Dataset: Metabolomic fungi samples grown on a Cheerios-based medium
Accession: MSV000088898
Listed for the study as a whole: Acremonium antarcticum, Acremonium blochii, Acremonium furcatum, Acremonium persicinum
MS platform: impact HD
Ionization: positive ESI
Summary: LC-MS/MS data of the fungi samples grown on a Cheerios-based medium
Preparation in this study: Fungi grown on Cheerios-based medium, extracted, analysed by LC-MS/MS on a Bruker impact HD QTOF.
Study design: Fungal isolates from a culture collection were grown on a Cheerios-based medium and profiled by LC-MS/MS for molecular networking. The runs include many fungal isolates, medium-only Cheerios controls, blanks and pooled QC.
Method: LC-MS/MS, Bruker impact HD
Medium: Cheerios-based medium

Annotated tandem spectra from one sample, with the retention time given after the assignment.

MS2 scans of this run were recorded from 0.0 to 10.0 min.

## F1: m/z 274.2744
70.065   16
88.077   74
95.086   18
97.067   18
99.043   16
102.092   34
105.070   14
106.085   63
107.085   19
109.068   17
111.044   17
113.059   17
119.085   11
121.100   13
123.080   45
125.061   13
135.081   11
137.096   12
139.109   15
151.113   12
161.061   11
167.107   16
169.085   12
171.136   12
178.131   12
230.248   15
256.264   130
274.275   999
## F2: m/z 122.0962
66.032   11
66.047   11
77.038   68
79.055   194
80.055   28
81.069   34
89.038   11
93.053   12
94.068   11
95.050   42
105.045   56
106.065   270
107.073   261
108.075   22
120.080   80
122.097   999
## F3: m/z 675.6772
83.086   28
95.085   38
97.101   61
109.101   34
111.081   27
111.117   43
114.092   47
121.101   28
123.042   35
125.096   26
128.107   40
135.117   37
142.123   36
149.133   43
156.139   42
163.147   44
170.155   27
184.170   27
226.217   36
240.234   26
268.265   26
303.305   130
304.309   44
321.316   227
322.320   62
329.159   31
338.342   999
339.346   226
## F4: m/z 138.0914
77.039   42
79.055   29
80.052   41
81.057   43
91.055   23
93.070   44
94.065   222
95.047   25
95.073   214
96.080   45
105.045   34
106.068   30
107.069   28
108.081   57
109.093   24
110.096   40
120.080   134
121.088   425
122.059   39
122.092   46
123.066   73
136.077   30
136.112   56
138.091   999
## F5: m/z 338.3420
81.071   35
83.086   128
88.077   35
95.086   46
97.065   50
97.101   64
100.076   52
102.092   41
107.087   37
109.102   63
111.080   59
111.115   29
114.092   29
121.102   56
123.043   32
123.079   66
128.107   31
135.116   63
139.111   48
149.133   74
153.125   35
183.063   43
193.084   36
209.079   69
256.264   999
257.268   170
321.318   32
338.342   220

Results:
F1 (274.2744): Composition C16H36NO2+; not identified further. Observed at 244 s.
Peak assignments: 95.086 C7H11+; 121.100 C9H13+; 230.248 C14H32NO+ (loss of C2H4O); 256.264 C16H34NO+ (loss of H2O); 274.275 precursor
F2 (122.0962): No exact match. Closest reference: 3,5-Dimethylpyridine, Cc1cncc(C)c1 ([M+H]+ 108.0808), shifted by +14.0157 (+CH2). That gives C8H11N ([M+H]+). Suggests one more CH2 (methylated form or homolog). The scaffold is a hypothesis. Observed at 551 s.
Peak assignments: 77.038 C6H5+ (loss of C2H7N); 79.055 C6H7+ (loss of C2H5N); 81.069 C6H9+ (loss of C2H3N); 106.065 C7H8N+ (loss of CH4)
F3 (675.6772): Composition C44H87N2O2+; not identified further. Class: Fatty Acyls. Observed at 410 s.
Peak assignments: 97.101 C7H13+; 111.117 C8H15+; 114.092 C6H12NO+; 128.107 C7H14NO+; 149.133 C11H17+; 156.139 C9H18NO+; 163.147 C12H19+; 303.305 C22H39+; 321.316 C22H41O+; 338.342 C22H44NO+
F4 (138.0914): Ion C8H12NO+, likely [M+H]+ of C8H11NO; structure open. Observed at 547 s.
Peak assignments: 77.039 C6H5+ (loss of C2H7NO); 79.055 C6H7+ (loss of C2H5NO); 91.055 C7H7+ (loss of CH5NO); 93.070 C7H9+ (loss of CH3NO); 94.065 C6H8N+ (loss of C2H4O); 108.081 C7H10N+ (loss of CH2O); 110.096 C7H12N+ (loss of CO); 120.080 C8H10N+ (loss of H2O); 122.059 C7H8NO+ (loss of CH4); 138.091 precursor
F5 (338.3420): Ion C22H44NO+, likely [M+H]+ of C22H43NO; structure open. Observed at 404 s.
Peak assignments: 83.086 C6H11+; 95.086 C7H11+; 97.065 C6H9O+; 97.101 C7H13+; 100.076 C5H10NO+; 102.092 C5H12NO+; 109.102 C8H13+; 111.080 C7H11O+; 121.102 C9H13+; 135.116 C10H15+; 139.111 C9H15O+; 149.133 C11H17+; 256.264 C16H34NO+ (loss of C6H10); 338.342 precursor
Chance of each structure for C22H43NO [M+H]+: N-cyclohexylhexadecanamide, CCCCCCCCCCCCCCCC(=O)NC1CCCCC1 (0.21); something else (0.79)
